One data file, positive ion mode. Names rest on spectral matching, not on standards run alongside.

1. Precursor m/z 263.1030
VERY STRONG [>50%]: 157.0608 [C6H9N2O3+]
STRONG [15-50%]: 107.0492 [C7H7O+], 176.0706 [C10H10NO2+ (loss of C3H5NO2)], 263.1029 [C13H15N2O4+ precursor]
MEDIUM [4-15%]: 204.0656 [C11H10NO3+ (loss of C2H5NO)], 232.0605 [C12H10NO4+ (loss of CH5N)]
-> The ion is C13H15N2O4+. Estimated probability 0.96. It comes off at 5.0 min.

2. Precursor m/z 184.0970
VERY STRONG [>50%]: 184.0968 [C9H14NO3+ precursor]
STRONG [15-50%]: 125.0598 [C7H9O2+ (loss of C2H5NO)], 139.0755 [C8H11O2+ (loss of CH3NO)], 167.0703 [C9H11O3+ (loss of NH3)]
MEDIUM [4-15%]: 157.0860 [C8H13O3+ (loss of HCN)], 166.0861 [C9H12NO2+ (loss of H2O)]
WEAK [<4%]: 72.0809 [C4H10N+], 83.0492 [C5H7O+], 97.0649 [C6H9O+ (loss of C3H5NO2)], 111.0806 [C7H11O+ (loss of C2H3NO2)], 121.0649 [C8H9O+ (loss of CH5NO2)], 124.0757 [C7H10NO+ (loss of C2H4O2)], 142.0499 [C6H8NO3+ (loss of C3H6)], 142.0865 [C7H12NO2+ (loss of C2H2O)]
-> Likely formula C9H13NO3 ([M+H]+, ion C9H14NO3+). Estimated probability 0.92. It comes off at 5.2 min.
Possible structures for C9H13NO3 [M+H]+ (probability): 3-Aipta, CC(=O)C1=C(O)C(C(C)C)NC1=O, p=0.15; something else, p=0.85

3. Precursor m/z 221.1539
VERY STRONG [>50%]: 105.0700 [C8H9+], 119.0856 [C9H11+], 161.1325 [C12H17+ (loss of C2H4O2)], 177.0440, 221.1536 [C14H21O2+ precursor]
STRONG [15-50%]: 69.0336 [C4H5O+], 81.0699 [C6H9+], 91.0543 [C7H7+], 93.0700 [C7H9+], 111.0441 [C6H7O2+], 133.1012 [C10H13+ (loss of C4H8O2)], 151.0755 [C9H11O2+ (loss of C5H10)], 175.1483 [C13H19+ (loss of CH2O2)], 203.1432 [C14H19O+ (loss of H2O)]
-> The ion is C14H21O2+. Estimated probability 1.00. It comes off at 5.1 min.

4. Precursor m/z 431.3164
VERY STRONG [>50%]: 271.2058 [C19H27O+]
STRONG [15-50%]: 253.1952 [C19H25+], 413.3051 [C27H41O3+ (loss of H2O)], 431.3152 [C27H43O4+ precursor]
MEDIUM [4-15%]: 109.1012 [C8H13+], 121.1012 [C9H13+], 147.1169 [C11H15+], 157.1013 [C12H13+], 159.1169 [C12H15+], 214.1074, 272.2093, 355.2627 [C24H35O2+ (loss of C3H8O2)], 412.2845, 414.3106
-> Likely formula C27H42O4 ([M+H]+, ion C27H43O4+). Class: Steroids and steroid derivatives. Estimated probability 0.99. It comes off at 4.9 min.

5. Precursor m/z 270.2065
VERY STRONG [>50%]: 83.0855 [C6H11+], 167.1431 [C11H19O+]
STRONG [15-50%]: 86.0601 [C4H8NO+], 95.0856 [C7H11+], 149.1325 [C11H17+], 270.2065 [C15H28NO3+ precursor]
MEDIUM [4-15%]: 57.0702 [C4H9+], 69.0700 [C5H9+], 73.0648 [C4H9O+], 97.0648 [C6H9O+], 97.1012 [C7H13+], 107.0856 [C8H11+], 109.1012 [C8H13+], 111.0805 [C7H11O+]
-> The ion is C15H28NO3+. Estimated probability 0.96. It comes off at 5.3 min.

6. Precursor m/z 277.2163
VERY STRONG [>50%]: 109.1012 [C8H13+], 277.2160 [C18H29O2+ precursor]
STRONG [15-50%]: 67.0543 [C5H7+], 81.0699 [C6H9+], 93.0699 [C7H9+], 95.0855 [C7H11+], 107.0855 [C8H11+], 121.1012 [C9H13+], 135.1168 [C10H15+], 145.1012 [C11H13+], 149.1324 [C11H17+], 163.1116 [C11H15O+], 259.2057 [C18H27O+ (loss of H2O)]
MEDIUM [4-15%]: 241.1952 [C18H25+ (loss of 2 H2O)]
-> The ion is C18H29O2+. Class: Fatty Acyls. Estimated probability 1.00. It comes off at 5.2 min.

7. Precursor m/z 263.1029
VERY STRONG [>50%]: 157.0609 [C6H9N2O3+]
STRONG [15-50%]: 107.0492 [C7H7O+], 176.0707 [C10H10NO2+ (loss of C3H5NO2)], 263.1033 [C13H15N2O4+ precursor]
MEDIUM [4-15%]: 204.0656 [C11H10NO3+ (loss of C2H5NO)]
-> The ion is C13H15N2O4+. Estimated probability 0.96. It comes off at 5.2 min.

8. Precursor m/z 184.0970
VERY STRONG [>50%]: 184.0968 [C9H14NO3+ precursor]
STRONG [15-50%]: 125.0598 [C7H9O2+ (loss of C2H5NO)], 139.0754 [C8H11O2+ (loss of CH3NO)], 167.0703 [C9H11O3+ (loss of NH3)]
MEDIUM [4-15%]: 142.0499 [C6H8NO3+ (loss of C3H6)], 157.0860 [C8H13O3+ (loss of HCN)], 166.0862 [C9H12NO2+ (loss of H2O)]
WEAK [<4%]: 72.0808 [C4H10N+], 83.0492 [C5H7O+], 97.0648 [C6H9O+ (loss of C3H5NO2)], 111.0804 [C7H11O+ (loss of C2H3NO2)], 121.0648 [C8H9O+ (loss of CH5NO2)], 124.0757 [C7H10NO+ (loss of C2H4O2)], 142.0863 [C7H12NO2+ (loss of C2H2O)]
-> Likely formula C9H13NO3 ([M+H]+, ion C9H14NO3+). Estimated probability 0.92. It comes off at 5.4 min.
Possible structures for C9H13NO3 [M+H]+ (probability): 3-Aipta, CC(=O)C1=C(O)C(C(C)C)NC1=O, p=0.15; something else, p=0.85

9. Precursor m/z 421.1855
VERY STRONG [>50%]: 153.0547 [C8H9O3+], 421.1857 [C22H29O8+ precursor]
STRONG [15-50%]: 275.1280 [C16H19O4+]
MEDIUM [4-15%]: 121.0649 [C8H9O+], 163.0753 [C10H11O2+]
WEAK [<4%]: 154.0581, 207.1381 [C13H19O2+], 217.1220 [C14H17O2+], 233.0811 [C13H13O4+], 247.1330 [C15H19O3+], 251.1280 [C14H19O4+], 273.1126 [C16H17O4+], 276.1314, 287.1281 [C17H19O4+]
-> Likely formula C22H28O8 ([M+H]+, ion C22H29O8+). Estimated probability 0.99. It comes off at 5.1 min.
Possible structures for C22H28O8 [M+H]+ (probability): Emerone A, Cc1oc(=O)c2c(c1C)OC1(C)C(O)C(=O)C3(O)C(C)(C)C(=O)CC3(O)C(C)C1C2, p=0.14; Aspertetranone C, Cc1oc(=O)c2c(c1C)OC1(C)C(C2)C(C)C2(O)CC(=O)C(C)(C)C(=O)C2(O)C1O, p=0.09; something else, p=0.77

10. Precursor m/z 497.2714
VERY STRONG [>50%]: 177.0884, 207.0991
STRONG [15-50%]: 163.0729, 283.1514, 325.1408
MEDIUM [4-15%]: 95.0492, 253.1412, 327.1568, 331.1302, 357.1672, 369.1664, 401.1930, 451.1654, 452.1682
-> No annotation. It comes off at 5.0 min.

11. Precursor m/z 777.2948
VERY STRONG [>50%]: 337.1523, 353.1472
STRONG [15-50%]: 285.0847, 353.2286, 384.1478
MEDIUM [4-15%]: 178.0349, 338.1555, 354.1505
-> Not annotated. It comes off at 5.1 min.

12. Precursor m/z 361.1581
VERY STRONG [>50%]: 217.0972 [C12H13N2O2+], 245.0922 [C13H13N2O3+], 293.0955 [C14H17N2O3S+ (loss of C5H8)]
STRONG [15-50%]: 69.0700 [C5H9+], 153.0369 [C8H9OS+], 188.0708 [C11H10NO2+], 218.1047 [C12H14N2O2+•], 246.0986
MEDIUM [4-15%]: 107.0492 [C7H7O+], 141.0659 [C6H9N2O2+], 159.0586 [C6H11N2OS+], 160.0757 [C10H10NO+], 187.0536, 313.1549
-> Neutral formula C19H24N2O3S ([M+H]+); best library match Fusaperazine E, SMILES CSC1C(=O)N(C)C(=Cc2ccc(OCC=C(C)C)cc2)C(=O)N1C. It comes off at 5.2 min.

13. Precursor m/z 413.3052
VERY STRONG [>50%]: 253.1952 [C19H25+], 271.2058 [C19H27O+]
STRONG [15-50%]: 85.0648 [C5H9O+], 121.1012 [C9H13+], 157.1012 [C12H13+], 413.3056 [C27H41O3+ precursor]
MEDIUM [4-15%]: 107.0856 [C8H11+], 109.1013 [C8H13+], 147.1169 [C11H15+], 159.1168 [C12H15+], 163.1117 [C11H15O+], 175.1118 [C12H15O+], 254.1988, 272.2091
-> The ion is C27H41O3+. Class: Steroids and steroid derivatives. Estimated probability 0.99. It comes off at 5.3 min.

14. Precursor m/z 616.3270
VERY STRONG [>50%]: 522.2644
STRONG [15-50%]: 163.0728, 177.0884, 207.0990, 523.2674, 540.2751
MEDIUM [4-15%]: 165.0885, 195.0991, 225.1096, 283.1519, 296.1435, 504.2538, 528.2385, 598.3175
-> Unknown. It comes off at 4.9 min.

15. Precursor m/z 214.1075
VERY STRONG [>50%]: 172.0969 [C8H14NO3+ (loss of C2H2O)]
STRONG [15-50%]: 214.1073 [C10H16NO4+ precursor]
MEDIUM [4-15%]: 57.0702 [C4H9+], 69.0700 [C5H9+], 81.0700 [C6H9+], 83.0856 [C6H11+], 85.0649 [C5H9O+], 86.0965 [C5H12N+], 95.0856 [C7H11+], 97.1013 [C7H13+], 111.0805 [C7H11O+], 121.1012 [C9H13+ (loss of CH3NO4)], 177.1639, 195.1745
-> The ion is C10H16NO4+. Estimated probability 1.00. It comes off at 5.0 min.

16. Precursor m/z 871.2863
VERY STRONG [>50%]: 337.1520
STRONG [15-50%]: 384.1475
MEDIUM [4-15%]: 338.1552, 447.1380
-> Unassigned. It comes off at 5.3 min.

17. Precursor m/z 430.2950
VERY STRONG [>50%]: 214.1074 [C10H16NO4+], 412.2849 [C26H38NO3+ (loss of H2O)]
STRONG [15-50%]: 170.1176 [C9H16NO2+], 182.1177 [C10H16NO2+], 253.1951, 271.2058, 394.2744 [C26H36NO2+ (loss of 2 H2O)], 413.2951, 430.3006
MEDIUM [4-15%]: 119.0856 [C9H11+], 157.1011, 161.1325 [C12H17+], 340.2267 [C22H30NO2+ (loss of C4H10O2)], 358.2377 [C22H32NO3+ (loss of C4H8O)]
-> [M+H]+ of C26H39NO4; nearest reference CCC(C)c1c(O)c(C(=O)C2C3C(C)CC(C)CC3C=CC2C2(C)OC2C)c(O)n1C, or a close isomer. It comes off at 5.2 min.

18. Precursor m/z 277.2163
VERY STRONG [>50%]: 277.2162 [C18H29O2+ precursor]
STRONG [15-50%]: 67.0544 [C5H7+], 81.0700 [C6H9+], 93.0700 [C7H9+], 95.0856 [C7H11+], 107.0856 [C8H11+], 109.1013 [C8H13+], 121.1012 [C9H13+], 133.1013 [C10H13+], 135.1169 [C10H15+], 149.1326 [C11H17+], 217.1952 [C16H25+ (loss of C2H4O2)], 259.2057 [C18H27O+ (loss of H2O)]
MEDIUM [4-15%]: 79.0543 [C6H7+]
-> The ion is C18H29O2+. Estimated probability 1.00. It comes off at 5.4 min.

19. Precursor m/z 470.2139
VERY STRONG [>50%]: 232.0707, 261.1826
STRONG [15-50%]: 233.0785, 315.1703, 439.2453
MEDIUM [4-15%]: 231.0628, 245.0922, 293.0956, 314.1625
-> Unassigned. It comes off at 5.3 min.

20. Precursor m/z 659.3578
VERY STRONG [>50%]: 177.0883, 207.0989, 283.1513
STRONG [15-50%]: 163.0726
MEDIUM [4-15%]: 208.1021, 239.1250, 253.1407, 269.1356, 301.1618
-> No annotation. It comes off at 5.3 min.

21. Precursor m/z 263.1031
VERY STRONG [>50%]: 157.0609 [C6H9N2O3+], 176.0707 [C10H10NO2+ (loss of C3H5NO2)]
STRONG [15-50%]: 107.0492 [C7H7O+], 150.0915 [C9H12NO+], 235.1079 [C12H15N2O3+ (loss of CO)], 263.1032 [C13H15N2O4+ precursor]
MEDIUM [4-15%]: 148.0758 [C9H10NO+], 204.0658 [C11H10NO3+ (loss of C2H5NO)], 232.0607 [C12H10NO4+ (loss of CH5N)]
-> Likely formula C13H14N2O4 ([M+H]+, ion C13H15N2O4+). Estimated probability 0.91. It comes off at 4.9 min.
Possible structures for C13H14N2O4 [M+H]+ (probability): CN1C(=O)C(=O)N(C)C(Cc2ccc(O)cc2)C1=O (in silico), p=0.21; something else, p=0.79

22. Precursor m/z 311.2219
VERY STRONG [>50%]: 99.0805 [C6H11O+], 275.2007 [C18H27O2+ (loss of 2 H2O)], 293.2112 [C18H29O3+ (loss of H2O)]
STRONG [15-50%]: 71.0856 [C5H11+], 81.0700 [C6H9+], 107.0856 [C8H11+], 133.1013 [C10H13+], 141.0911 [C8H13O2+], 149.0963 [C10H13O+], 159.1168 [C12H15+], 177.1275 [C12H17O+], 229.1952 [C17H25+ (loss of CH6O4)], 247.2059 [C17H27O+ (loss of CH2O2 + H2O)], 257.1900 [C18H25O+ (loss of 3 H2O)]
-> The ion is C18H31O4+. Estimated probability 1.00. It comes off at 5.2 min.

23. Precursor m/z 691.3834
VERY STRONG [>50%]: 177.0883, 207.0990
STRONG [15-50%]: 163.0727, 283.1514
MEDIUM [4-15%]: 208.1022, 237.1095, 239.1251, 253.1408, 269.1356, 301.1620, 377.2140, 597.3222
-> No confident match or formula. It comes off at 5.3 min.

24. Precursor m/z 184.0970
VERY STRONG [>50%]: 184.0968 [C9H14NO3+ precursor]
STRONG [15-50%]: 125.0598 [C7H9O2+ (loss of C2H5NO)], 139.0754 [C8H11O2+ (loss of CH3NO)], 167.0703 [C9H11O3+ (loss of NH3)]
MEDIUM [4-15%]: 97.0649 [C6H9O+ (loss of C3H5NO2)], 142.0498 [C6H8NO3+ (loss of C3H6)], 142.0863 [C7H12NO2+ (loss of C2H2O)], 157.0860 [C8H13O3+ (loss of HCN)], 166.0862 [C9H12NO2+ (loss of H2O)]
WEAK [<4%]: 72.0808 [C4H10N+], 111.0805 [C7H11O+ (loss of C2H3NO2)], 121.0648 [C8H9O+ (loss of CH5NO2)], 123.0441 [C7H7O2+ (loss of C2H7NO)], 124.0758 [C7H10NO+ (loss of C2H4O2)]
-> Likely formula C9H13NO3 ([M+H]+, ion C9H14NO3+). Estimated probability 0.92. It comes off at 5.0 min.
Possible structures for C9H13NO3 [M+H]+ (probability): 3-Aipta, CC(=O)C1=C(O)C(C(C)C)NC1=O, p=0.15; something else, p=0.85

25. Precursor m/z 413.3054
VERY STRONG [>50%]: 253.1952 [C19H25+]
STRONG [15-50%]: 214.1074, 271.2057 [C19H27O+], 395.2945 [C27H39O2+ (loss of H2O)], 413.3034 [C27H41O3+ precursor]
MEDIUM [4-15%]: 109.1013 [C8H13+], 121.1012 [C9H13+], 145.1013 [C11H13+], 147.1170 [C11H15+], 157.1012 [C12H13+], 159.1169 [C12H15+], 171.1170 [C13H15+], 182.1177, 254.1986
-> The ion is C27H41O3+. Class: Steroids and steroid derivatives. Estimated probability 0.99. It comes off at 4.9 min.

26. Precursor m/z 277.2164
VERY STRONG [>50%]: 277.2161 [C18H29O2+ precursor]
STRONG [15-50%]: 67.0544 [C5H7+], 79.0542 [C6H7+], 81.0699 [C6H9+], 93.0699 [C7H9+], 95.0855 [C7H11+], 107.0855 [C8H11+], 109.1012 [C8H13+], 119.0855 [C9H11+], 121.1012 [C9H13+], 133.1012 [C10H13+], 135.1168 [C10H15+], 147.1168 [C11H15+], 149.1325 [C11H17+]
-> The ion is C18H29O2+. Estimated probability 1.00. It comes off at 4.9 min.

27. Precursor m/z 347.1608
VERY STRONG [>50%]: 191.1068 [C12H15O2+], 260.1284 [C15H18NO3+ (loss of C3H5NO2)]
STRONG [15-50%]: 107.0492 [C7H7O+], 173.0963 [C12H13O+], 263.1029 [C13H15N2O4+ (loss of C5H8O)], 288.1233 [C16H18NO4+ (loss of C2H5NO)], 347.1565 [C18H23N2O5+ precursor]
MEDIUM [4-15%]: 85.0659, 157.0609 [C6H9N2O3+], 192.1103, 232.1333 [C14H18NO2+], 261.1314, 329.1472
-> Likely formula C18H22N2O5 ([M+H]+, ion C18H23N2O5+). Estimated probability 0.98. It comes off at 5.2 min.

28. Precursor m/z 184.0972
VERY STRONG [>50%]: 184.0968 [C9H14NO3+ precursor]
STRONG [15-50%]: 125.0598 [C7H9O2+ (loss of C2H5NO)], 139.0755 [C8H11O2+ (loss of CH3NO)], 167.0704 [C9H11O3+ (loss of NH3)]
MEDIUM [4-15%]: 97.0649 [C6H9O+ (loss of C3H5NO2)], 157.0860 [C8H13O3+ (loss of HCN)], 166.0862 [C9H12NO2+ (loss of H2O)]
WEAK [<4%]: 72.0809 [C4H10N+], 81.0700 [C6H9+], 93.0700 [C7H9+ (loss of C2H5NO3)], 121.0649 [C8H9O+ (loss of CH5NO2)], 121.1013, 142.0498 [C6H8NO3+ (loss of C3H6)], 142.0864 [C7H12NO2+ (loss of C2H2O)]
-> Likely formula C9H13NO3 ([M+H]+, ion C9H14NO3+). Estimated probability 0.91. It comes off at 4.8 min.
Possible structures for C9H13NO3 [M+H]+ (probability): 3-Aipta, CC(=O)C1=C(O)C(C(C)C)NC1=O, p=0.15; something else, p=0.85

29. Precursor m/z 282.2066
VERY STRONG [>50%]: 84.0808 [C5H10N+], 102.0914 [C5H12NO+], 282.2064 [C16H28NO3+ precursor]
STRONG [15-50%]: 128.0706 [C6H10NO2+], 264.1959 [C16H26NO2+ (loss of H2O)]
MEDIUM [4-15%]: 55.0546 [C4H7+], 56.0498 [C3H6N+], 67.0544 [C5H7+], 85.0648 [C5H9O+], 97.1012 [C7H13+], 100.0757 [C5H10NO+], 125.0962 [C8H13O+], 140.1071 [C8H14NO+]
-> Likely formula C16H27NO3 ([M+H]+, ion C16H28NO3+). Class: Pyrrolidines. Estimated probability 0.96. It comes off at 4.9 min.
Possible structures for C16H27NO3 [M+H]+ (probability): CC=CCCCCC(=O)C(C)C(=O)N1CCCC1CO, p=0.25; something else, p=0.75

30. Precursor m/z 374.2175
VERY STRONG [>50%]: 130.0500 [C5H8NO3+], 148.0605 [C5H10NO4+]
STRONG [15-50%]: 84.0445 [C4H6NO+], 102.0551 [C4H8NO2+], 125.0962 [C8H13O+], 272.1495 [C13H22NO5+]
MEDIUM [4-15%]: 55.0182 [C3H3O+], 55.0546 [C4H7+], 97.1013 [C7H13+], 142.1228 [C8H16NO+], 153.0547 [C8H9O3+], 244.1545 [C12H22NO4+], 254.1388 [C13H20NO4+], 290.1599 [C13H24NO6+ (loss of C5H8O)]
-> Likely formula C18H31NO7 ([M+H]+, ion C18H32NO7+). Class: Carboxylic acids and derivatives. Estimated probability 0.99. It comes off at 5.1 min.

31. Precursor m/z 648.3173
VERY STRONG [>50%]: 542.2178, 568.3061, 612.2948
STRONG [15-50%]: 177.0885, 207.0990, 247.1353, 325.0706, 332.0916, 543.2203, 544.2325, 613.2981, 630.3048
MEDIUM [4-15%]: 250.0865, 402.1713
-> Unknown. It comes off at 5.2 min.

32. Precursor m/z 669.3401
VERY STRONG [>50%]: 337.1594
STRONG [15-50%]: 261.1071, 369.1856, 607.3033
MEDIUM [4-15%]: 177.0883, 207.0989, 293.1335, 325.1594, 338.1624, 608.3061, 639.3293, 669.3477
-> Not annotated. It comes off at 5.0 min.

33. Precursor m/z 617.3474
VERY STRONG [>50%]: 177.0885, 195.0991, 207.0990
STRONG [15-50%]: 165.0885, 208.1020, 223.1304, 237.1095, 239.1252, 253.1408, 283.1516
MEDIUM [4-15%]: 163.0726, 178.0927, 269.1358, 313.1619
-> Unknown. It comes off at 5.0 min.

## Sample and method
Organism listed for the study: Alternaria
Mass spectrometer: Q Exactive
Study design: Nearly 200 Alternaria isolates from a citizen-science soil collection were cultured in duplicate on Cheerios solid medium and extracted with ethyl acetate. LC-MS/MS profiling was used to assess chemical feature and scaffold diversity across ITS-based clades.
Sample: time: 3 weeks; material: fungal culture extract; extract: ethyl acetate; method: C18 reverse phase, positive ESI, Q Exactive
Data set: Chemical and Genetic Fungal Diversity
